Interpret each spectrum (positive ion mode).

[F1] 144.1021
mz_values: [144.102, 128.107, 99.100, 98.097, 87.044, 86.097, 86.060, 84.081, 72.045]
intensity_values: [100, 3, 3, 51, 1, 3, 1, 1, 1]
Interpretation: Ion formula C7H14NO2+; adduct and structure open. Estimated probability 1.00. Retention time: 1.0 min. Collision energy 35.
Peak formulas, by exact mass: 86.097 = C5H12N+ (C2H2O2 lost); 98.097 = C6H12N+ (CH2O2 lost); 144.102 = C7H14NO2+ (precursor)

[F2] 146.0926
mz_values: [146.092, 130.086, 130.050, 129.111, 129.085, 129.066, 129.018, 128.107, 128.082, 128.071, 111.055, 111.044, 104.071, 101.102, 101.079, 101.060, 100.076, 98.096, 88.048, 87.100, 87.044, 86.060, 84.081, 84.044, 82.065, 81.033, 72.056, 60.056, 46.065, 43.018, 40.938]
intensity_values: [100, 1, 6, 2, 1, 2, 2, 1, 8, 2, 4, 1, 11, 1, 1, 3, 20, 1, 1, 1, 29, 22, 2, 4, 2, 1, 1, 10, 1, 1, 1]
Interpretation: Likely formula C5H11N3O2 ([M+H]+, ion C5H12N3O2+). Estimated probability 0.99. Retention time: 1.0 min. Collision energy 35.
Peak formulas, by exact mass: 43.018 = C2H3O+; 84.044 = C4H6NO+ (CH6N2O lost); 86.060 = C4H8NO+ (CH4N2O lost); 87.044 = C4H7O2+ (CH5N3 lost); 104.071 = C4H10NO2+ (CH2N2 lost); 111.055 = C5H7N2O+ (H2O + NH3 lost); 128.082 = C5H10N3O+ (H2O lost); 129.066 = C5H9N2O2+ (NH3 lost); 146.092 = C5H12N3O2+ (precursor)
Chance of each structure for C5H11N3O2 [M+H]+: 0.28 4-guanidinobutanoic acid, NC(N)=NCCCC(=O)O; 0.10 4-(hydrazinylmethylideneamino)butanoic acid, NN=CNCCCC(=O)O; 0.62 something else

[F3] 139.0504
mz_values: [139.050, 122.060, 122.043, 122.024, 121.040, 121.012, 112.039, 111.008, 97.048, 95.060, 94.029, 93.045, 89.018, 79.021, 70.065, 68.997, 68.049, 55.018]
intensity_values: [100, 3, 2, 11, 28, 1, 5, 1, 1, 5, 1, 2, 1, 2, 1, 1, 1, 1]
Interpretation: Likely formula C6H6N2O2 ([M+H]+, ion C6H7N2O2+). Estimated probability 0.99. Retention time: 1.1 min. Collision energy 35.
Peak formulas, by exact mass: 93.045 = C5H5N2+ (CH2O2 lost); 95.060 = C5H7N2+ (CO2 lost); 112.039 = C5H6NO2+ (HCN lost); 121.040 = C6H5N2O+ (H2O lost); 122.024 = C6H4NO2+ (NH3 lost); 139.050 = C6H7N2O2+ (precursor)
Chance of each structure for C6H6N2O2 [M+H]+: 0.04 2-aminonicotinic acid, Nc1ncccc1C(=O)O; 0.04 6-aminonicotinic acid, Nc1ccc(C(=O)O)cn1; 0.04 1H-1,3-diazepine-5-carboxylic acid, O=C(O)C1=CN=CNC=C1; 0.88 something else

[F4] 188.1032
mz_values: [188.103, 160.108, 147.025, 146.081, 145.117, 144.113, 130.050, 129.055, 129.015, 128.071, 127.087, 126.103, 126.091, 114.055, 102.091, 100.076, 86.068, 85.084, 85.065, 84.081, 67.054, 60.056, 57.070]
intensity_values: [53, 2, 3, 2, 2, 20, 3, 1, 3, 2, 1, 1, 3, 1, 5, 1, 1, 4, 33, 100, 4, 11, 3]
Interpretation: Ion formula C7H14N3O3+; adduct and structure open. Estimated probability 1.00. Retention time: 1.1 min. Collision energy 35.
Peak formulas, by exact mass: 67.054 = C5H7+; 84.081 = C5H10N+; 85.065 = C5H9O+; 102.091 = C5H12NO+ (C2H2N2O2 lost); 144.113 = C6H14N3O+ (CO2 lost); 188.103 = C7H14N3O3+ (precursor)
Chance of each structure for C7H13N3O3 [M+H]+: 0.16 5-guanidino-3-methyl-2-oxopentanoic acid, CC(CCNC(=N)N)C(=O)C(=O)O; 0.11 6-(diaminomethylideneamino)-2-oxohexanoic acid, NC(N)=NCCCCC(=O)C(=O)O; 0.73 something else

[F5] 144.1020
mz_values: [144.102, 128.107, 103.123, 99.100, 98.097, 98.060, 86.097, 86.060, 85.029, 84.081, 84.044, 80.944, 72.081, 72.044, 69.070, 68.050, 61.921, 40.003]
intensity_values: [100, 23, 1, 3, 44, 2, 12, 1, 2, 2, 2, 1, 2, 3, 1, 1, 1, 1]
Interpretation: Ion formula C7H14NO2+; adduct and structure open. Estimated probability 1.00. Retention time: 1.0 min. Collision energy 35.
Peak formulas, by exact mass: 72.044 = C3H6NO+ (C4H8O lost); 72.081 = C4H10N+ (C3H4O2 lost); 84.044 = C4H6NO+ (C3H8O lost); 85.029 = C4H5O2+ (C3H9N lost); 86.097 = C5H12N+ (C2H2O2 lost); 98.060 = C5H8NO+ (C2H6O lost); 98.097 = C6H12N+ (CH2O2 lost); 144.102 = C7H14NO2+ (precursor)

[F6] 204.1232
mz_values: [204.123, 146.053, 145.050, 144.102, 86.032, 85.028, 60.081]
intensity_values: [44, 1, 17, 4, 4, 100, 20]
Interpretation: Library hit: Acetylcarnitine; C9H18NO4; [M]+; CC(=O)OC(CC(=O)O)C[N+](C)(C)C. Belongs to Fatty Acyls. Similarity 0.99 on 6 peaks. Retention time: 1.1 min. Collision energy 35.
Peak formulas, by exact mass: 60.081 = C3H10N+ protonated trimethylamine; 85.028 = C4H5O2+ acylcarnitine marker; 144.102 = C7H14NO2+ (C2H4O2 lost); 145.050 = C6H9O4+ (C3H9N lost); 204.123 = C9H18NO4+ (precursor)

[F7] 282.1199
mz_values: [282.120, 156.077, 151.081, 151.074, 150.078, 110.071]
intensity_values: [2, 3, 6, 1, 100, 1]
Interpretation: Ion formula C11H16N5O4+; adduct and structure open. Estimated probability 0.99. Retention time: 1.1 min. Collision energy 35.
Peak formulas, by exact mass: 150.078 = C6H8N5+; 282.120 = C11H16N5O4+ (precursor)

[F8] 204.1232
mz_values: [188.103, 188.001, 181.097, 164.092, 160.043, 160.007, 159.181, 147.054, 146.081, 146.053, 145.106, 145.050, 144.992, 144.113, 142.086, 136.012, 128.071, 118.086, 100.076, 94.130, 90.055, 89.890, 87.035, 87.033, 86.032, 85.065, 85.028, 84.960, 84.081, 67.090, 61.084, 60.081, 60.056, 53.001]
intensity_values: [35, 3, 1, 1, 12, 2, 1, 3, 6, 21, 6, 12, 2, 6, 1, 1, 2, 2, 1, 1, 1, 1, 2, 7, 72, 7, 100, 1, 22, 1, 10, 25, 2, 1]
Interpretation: Ion formula C9H18NO4+; adduct and structure open. Likely class: Fatty Acyls. Estimated probability 1.00. Retention time: 1.1 min. Collision energy 35.
Peak formulas, by exact mass: 60.081 = C3H10N+; 84.081 = C5H10N+; 85.028 = C4H5O2+; 85.065 = C5H9O+; 145.050 = C6H9O4+ (C3H9N lost); 146.081 = C6H12NO3+ (C3H6O lost)
Chance of each structure for C9H18NO4 [M+H]+: 0.30 Acetylcarnitine, CC(=O)OC(CC(=O)O)C[N+](C)(C)C; 0.70 something else

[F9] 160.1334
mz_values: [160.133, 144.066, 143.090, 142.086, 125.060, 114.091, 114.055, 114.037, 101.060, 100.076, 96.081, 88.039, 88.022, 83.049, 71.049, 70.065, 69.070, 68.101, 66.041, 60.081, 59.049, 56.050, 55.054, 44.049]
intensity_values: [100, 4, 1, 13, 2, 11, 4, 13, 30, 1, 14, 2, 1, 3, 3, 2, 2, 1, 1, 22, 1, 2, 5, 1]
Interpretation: Ion formula C8H18NO2+; adduct and structure open. Estimated probability 1.00. Retention time: 1.0 min. Collision energy 35.
Peak formulas, by exact mass: 44.049 = C2H6N+; 55.054 = C4H7+; 56.050 = C3H6N+; 59.049 = C3H7O+; 60.081 = C3H10N+; 69.070 = C5H9+ (C3H9NO2 lost); 70.065 = C4H8N+ (C4H10O2 lost); 71.049 = C4H7O+ (C4H11NO lost); 83.049 = C5H7O+ (C3H11NO lost); 88.039 = C3H6NO2+ (C5H12 lost); 96.081 = C6H10N+ (C2H8O2 lost); 100.076 = C5H10NO+ (C3H8O lost); 101.060 = C5H9O2+ (C3H9N lost); 114.091 = C6H12NO+ (C2H6O lost); 160.133 = C8H18NO2+ (precursor)

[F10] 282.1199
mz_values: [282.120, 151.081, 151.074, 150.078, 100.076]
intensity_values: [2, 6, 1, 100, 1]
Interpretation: Ion formula C11H16N5O4+; adduct and structure open. Estimated probability 0.92. Retention time: 1.1 min. Collision energy 35.
Peak formulas, by exact mass: 150.078 = C6H8N5+; 282.120 = C11H16N5O4+ (precursor)

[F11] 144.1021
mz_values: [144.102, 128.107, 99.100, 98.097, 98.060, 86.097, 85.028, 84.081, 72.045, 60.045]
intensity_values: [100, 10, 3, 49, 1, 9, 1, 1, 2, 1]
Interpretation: Ion formula C7H14NO2+; adduct and structure open. Estimated probability 1.00. Retention time: 1.0 min. Collision energy 35.
Peak formulas, by exact mass: 72.045 = C3H6NO+ (C4H8O lost); 86.097 = C5H12N+ (C2H2O2 lost); 98.097 = C6H12N+ (CH2O2 lost); 144.102 = C7H14NO2+ (precursor)

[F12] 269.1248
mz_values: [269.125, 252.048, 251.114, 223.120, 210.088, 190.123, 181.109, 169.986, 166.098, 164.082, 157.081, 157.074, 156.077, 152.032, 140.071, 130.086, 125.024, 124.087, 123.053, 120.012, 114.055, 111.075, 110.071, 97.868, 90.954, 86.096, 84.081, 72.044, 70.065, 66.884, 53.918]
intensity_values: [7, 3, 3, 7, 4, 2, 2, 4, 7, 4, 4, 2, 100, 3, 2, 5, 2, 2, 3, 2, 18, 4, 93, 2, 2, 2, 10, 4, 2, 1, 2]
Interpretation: C11H16N4O4, seen as [M+H]+. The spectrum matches N-Acetyl-L-carnosine, CC(=O)NCCC(=O)NC(Cc1cnc[nH]1)C(=O)O (MSI level 2). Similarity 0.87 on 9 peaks. Retention time: 1.0 min. Collision energy 35.
Peak formulas, by exact mass: 72.044 = C3H6NO+; 110.071 = C5H8N3+ histidine immonium; 114.055 = C5H8NO2+; 156.077 = C6H10N3O2+; 164.082 = C8H10N3O+; 181.109 = C8H13N4O+ (C3H4O3 lost); 210.088 = C9H12N3O3+ (C2H5NO lost); 223.120 = C10H15N4O2+ (CH2O2 lost); 251.114 = C11H15N4O3+ (H2O lost); 269.125 = C11H17N4O4+ (precursor)

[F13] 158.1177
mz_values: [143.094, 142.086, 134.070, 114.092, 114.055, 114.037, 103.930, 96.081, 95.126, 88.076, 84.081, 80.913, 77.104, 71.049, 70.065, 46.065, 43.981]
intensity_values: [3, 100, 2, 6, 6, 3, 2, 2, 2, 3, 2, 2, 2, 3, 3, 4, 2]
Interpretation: Ion formula C8H16NO2+; adduct and structure open. Estimated probability 1.00. Retention time: 1.1 min. Collision energy 35.
Peak formulas, by exact mass: 114.055 = C5H8NO2+ (C3H8 lost); 114.092 = C6H12NO+ (C2H4O lost); 142.086 = C7H12NO2+ (CH4 lost)
Chance of each structure for C8H16NO2 [M]+: 0.18 methyl (2S)-1,1-dimethylpyrrolidin-1-ium-2-carboxylate, COC(=O)C1CCC[N+]1(C)C; 0.82 something else

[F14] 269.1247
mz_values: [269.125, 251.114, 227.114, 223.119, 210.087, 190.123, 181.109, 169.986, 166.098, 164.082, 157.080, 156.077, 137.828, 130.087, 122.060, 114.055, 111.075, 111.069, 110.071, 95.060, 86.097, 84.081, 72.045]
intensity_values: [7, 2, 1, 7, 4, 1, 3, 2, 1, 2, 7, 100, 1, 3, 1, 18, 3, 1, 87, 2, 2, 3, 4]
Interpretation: Level 2: N-Acetyl-L-carnosine | C11H16N4O4 | [M+H]+ | C(=O)(CCNC(C)=O)NC(Cc1cnc[nH]1)C(=O)O. Compound class: Peptidomimetics. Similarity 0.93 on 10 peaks. Retention time: 1.0 min. Collision energy 35.
Peak formulas, by exact mass: 72.045 = C3H6NO+; 95.060 = C5H7N2+; 110.071 = C5H8N3+ histidine immonium; 114.055 = C5H8NO2+; 156.077 = C6H10N3O2+; 164.082 = C8H10N3O+; 181.109 = C8H13N4O+ (C3H4O3 lost); 210.087 = C9H12N3O3+ (C2H5NO lost); 223.119 = C10H15N4O2+ (CH2O2 lost); 227.114 = C9H15N4O3+ (C2H2O lost); 251.114 = C11H15N4O3+ (H2O lost); 269.125 = C11H17N4O4+ (precursor)

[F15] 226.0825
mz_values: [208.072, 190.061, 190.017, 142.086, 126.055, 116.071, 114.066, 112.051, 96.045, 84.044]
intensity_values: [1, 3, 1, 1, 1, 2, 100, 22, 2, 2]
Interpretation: Likely formula C9H11N3O4 ([M+H]+, ion C9H12N3O4+). Estimated probability 0.79. Retention time: 1.0 min. Collision energy 35.
Peak formulas, by exact mass: 112.051 = C4H6N3O+; 114.066 = C4H8N3O+
Chance of each structure for C9H11N3O4 [M+H]+: 0.27 Ancitabine, N=c1ccn2c(n1)OC1C(O)C(CO)OC12; 0.14 3'-deoxy-3',4'-didehydro-cytidine, Nc1ccn(C2OC(CO)=CC2O)c(=O)n1; 0.11 N=c1ccn2c(n1)OCC1C(O)C(O)OC12; 0.48 something else

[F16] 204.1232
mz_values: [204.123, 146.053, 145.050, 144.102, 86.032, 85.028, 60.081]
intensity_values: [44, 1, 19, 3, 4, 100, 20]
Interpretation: Level 2: Acetylcarnitine | C9H18NO4 | [M]+ | CC(=O)OC(CC(=O)O)C[N+](C)(C)C. (Lipids and lipid-like molecules > Fatty Acyls). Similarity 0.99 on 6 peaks. Retention time: 1.1 min. Collision energy 35.
Peak formulas, by exact mass: 60.081 = C3H10N+ protonated trimethylamine; 85.028 = C4H5O2+ acylcarnitine marker; 144.102 = C7H14NO2+ (C2H4O2 lost); 145.050 = C6H9O4+ (C3H9N lost); 204.123 = C9H18NO4+ (precursor)

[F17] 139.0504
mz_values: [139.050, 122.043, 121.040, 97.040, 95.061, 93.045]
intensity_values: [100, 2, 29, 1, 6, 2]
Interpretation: [M+H]+ of Urocanic acid (C6H6N2O2); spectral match. O=C(O)C=Cc1c[nH]cn1. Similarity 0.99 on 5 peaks. Retention time: 1.0 min. Collision energy 35.
Peak formulas, by exact mass: 93.045 = C5H5N2+ (CH2O2 lost); 95.061 = C5H7N2+ (CO2 lost); 97.040 = C4H5N2O+ (C2H2O lost); 121.040 = C6H5N2O+ (H2O lost); 139.050 = C6H7N2O2+ (precursor)

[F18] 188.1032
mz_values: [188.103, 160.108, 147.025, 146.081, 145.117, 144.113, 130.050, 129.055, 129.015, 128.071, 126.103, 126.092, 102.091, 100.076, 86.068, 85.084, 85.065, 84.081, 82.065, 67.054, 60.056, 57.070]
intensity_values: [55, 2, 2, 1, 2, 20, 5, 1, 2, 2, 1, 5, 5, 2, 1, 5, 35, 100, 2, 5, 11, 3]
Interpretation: Ion formula C7H14N3O3+; adduct and structure open. Likely class: Carboxylic acids and derivatives. Estimated probability 1.00. Retention time: 1.1 min. Collision energy 35.
Peak formulas, by exact mass: 67.054 = C5H7+; 84.081 = C5H10N+; 85.065 = C5H9O+; 102.091 = C5H12NO+ (C2H2N2O2 lost); 130.050 = C5H8NO3+ (C2H6N2 lost); 144.113 = C6H14N3O+ (CO2 lost); 188.103 = C7H14N3O3+ (precursor)
Chance of each structure for C7H13N3O3 [M+H]+: 0.16 5-guanidino-3-methyl-2-oxopentanoic acid, CC(CCNC(=N)N)C(=O)C(=O)O; 0.11 6-(diaminomethylideneamino)-2-oxohexanoic acid, NC(N)=NCCCCC(=O)C(=O)O; 0.73 something else

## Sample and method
MS platform: Thermo Orbitrap Exploris 480
Run type: pooled QC
Sample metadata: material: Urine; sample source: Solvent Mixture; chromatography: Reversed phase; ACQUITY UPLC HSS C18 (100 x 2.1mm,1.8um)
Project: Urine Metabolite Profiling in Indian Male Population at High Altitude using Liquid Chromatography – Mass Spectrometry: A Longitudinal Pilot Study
